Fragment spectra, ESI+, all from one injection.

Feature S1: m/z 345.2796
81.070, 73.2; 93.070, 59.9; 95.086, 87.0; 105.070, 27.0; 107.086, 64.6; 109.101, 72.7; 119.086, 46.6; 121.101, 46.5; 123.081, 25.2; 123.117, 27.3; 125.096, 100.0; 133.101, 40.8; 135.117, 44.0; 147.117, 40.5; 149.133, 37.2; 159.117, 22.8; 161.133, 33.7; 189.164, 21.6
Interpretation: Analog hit: FA 20:3 | [M+H-H2O]+ | delta +56.0262 | +C3H4O. That gives C23H37O2+. The formula is firmer than the structure. It comes off at 377 s.

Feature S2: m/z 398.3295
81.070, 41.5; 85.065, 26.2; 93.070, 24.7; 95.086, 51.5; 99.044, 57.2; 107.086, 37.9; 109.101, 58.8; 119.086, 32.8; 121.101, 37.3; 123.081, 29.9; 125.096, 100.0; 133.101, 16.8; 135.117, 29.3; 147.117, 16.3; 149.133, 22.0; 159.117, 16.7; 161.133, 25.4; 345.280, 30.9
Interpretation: Fragment formulas: 109.101 C8H13+, 99.044 C5H7O2+. C23H44NO4+; most likely C23H40O4 as [M+NH4]+. No structure assigned. It comes off at 370 s.

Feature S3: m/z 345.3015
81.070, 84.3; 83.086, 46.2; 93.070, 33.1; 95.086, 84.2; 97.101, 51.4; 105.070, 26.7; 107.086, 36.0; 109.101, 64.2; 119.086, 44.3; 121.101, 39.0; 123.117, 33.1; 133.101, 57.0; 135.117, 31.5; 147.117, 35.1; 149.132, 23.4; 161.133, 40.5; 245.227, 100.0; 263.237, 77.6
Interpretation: Main product ions: 245.227 C18H29+, 95.086 C7H11+, 81.070 C6H9+. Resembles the [M+CH3OH+H]+ spectrum of Nephromopsic acid (CCCCCCCCCCCCCC1OC(=O)C(C)C1C(=O)O, m/z 359.2792); the precursor differs by +H2 -O. Formula C19H36O3, [M+CH3OH+H]+. The formula is firmer than the structure. It comes off at 391 s.

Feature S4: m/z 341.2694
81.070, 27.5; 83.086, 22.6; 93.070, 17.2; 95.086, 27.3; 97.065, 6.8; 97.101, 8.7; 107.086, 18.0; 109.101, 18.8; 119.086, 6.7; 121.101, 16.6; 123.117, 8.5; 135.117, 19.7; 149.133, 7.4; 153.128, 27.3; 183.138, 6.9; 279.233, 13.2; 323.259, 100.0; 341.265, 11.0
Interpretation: Fragment formulas: 323.259 C20H35O3+, 153.128 C10H17O+, 81.070 C6H9+. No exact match. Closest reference: FA 18:2;O ([M+H]+ 297.2424), shifted by +44.0262 (+C2H4O). That gives C20H36O4 ([M+H]+). Treat the relationship as a lead only. It comes off at 386 s.

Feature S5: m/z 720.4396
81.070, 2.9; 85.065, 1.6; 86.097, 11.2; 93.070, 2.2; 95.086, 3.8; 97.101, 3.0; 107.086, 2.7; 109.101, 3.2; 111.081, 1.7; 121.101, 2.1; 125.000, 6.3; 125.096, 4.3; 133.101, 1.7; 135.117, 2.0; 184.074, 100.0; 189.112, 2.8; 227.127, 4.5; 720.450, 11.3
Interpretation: Unassigned. It comes off at 383 s.

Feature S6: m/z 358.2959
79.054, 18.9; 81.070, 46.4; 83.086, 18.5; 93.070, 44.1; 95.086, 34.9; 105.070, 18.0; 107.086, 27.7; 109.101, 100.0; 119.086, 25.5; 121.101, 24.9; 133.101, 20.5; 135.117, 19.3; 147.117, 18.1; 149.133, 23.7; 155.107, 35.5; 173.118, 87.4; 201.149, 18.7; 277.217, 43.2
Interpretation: Ion formula probably C20H40NO4+. It comes off at 390 s.

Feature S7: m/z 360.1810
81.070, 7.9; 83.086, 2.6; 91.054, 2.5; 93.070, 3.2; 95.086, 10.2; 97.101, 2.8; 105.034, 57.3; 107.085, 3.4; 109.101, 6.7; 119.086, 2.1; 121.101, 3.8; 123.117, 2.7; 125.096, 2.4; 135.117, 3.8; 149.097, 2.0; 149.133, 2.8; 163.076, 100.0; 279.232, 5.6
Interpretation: C20H26NO5+; most likely C20H22O5 as [M+NH4]+. No structure assigned. It comes off at 371 s.
Possible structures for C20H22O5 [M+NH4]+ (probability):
  Di(propylene glycol) dibenzoate, CC(COCC(C)OC(=O)c1ccccc1)OC(=O)c1ccccc1: 0.30
  2-(2-benzoyloxypropoxy)propyl benzoate, CC(COC(=O)c1ccccc1)OCC(C)OC(=O)c1ccccc1: 0.15
  2-(1-benzoyloxypropan-2-yloxy)propyl benzoate, CC(COC(=O)c1ccccc1)OC(C)COC(=O)c1ccccc1: 0.06
  3-(3-benzoyloxypropoxy)propyl benzoate, O=C(OCCCOCCCOC(=O)c1ccccc1)c1ccccc1: 0.05
  something else: 0.44

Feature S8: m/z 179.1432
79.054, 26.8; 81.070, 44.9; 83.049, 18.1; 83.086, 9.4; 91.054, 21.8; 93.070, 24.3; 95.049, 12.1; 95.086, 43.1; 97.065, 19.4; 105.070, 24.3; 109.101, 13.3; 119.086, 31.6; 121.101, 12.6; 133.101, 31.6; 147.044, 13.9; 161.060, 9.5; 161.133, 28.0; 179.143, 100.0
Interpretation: Fragments: 161.133 C12H17+, 119.086 C9H11+, 95.086 C7H11+, 93.070 C7H9+, 81.070 C6H9+, 79.054 C6H7+. Composition C12H19O+; not identified further. It comes off at 363 s.

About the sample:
MS platform: Q Exactive
Run details: run type: blank
Data set: Homechem LCMS data
Tags: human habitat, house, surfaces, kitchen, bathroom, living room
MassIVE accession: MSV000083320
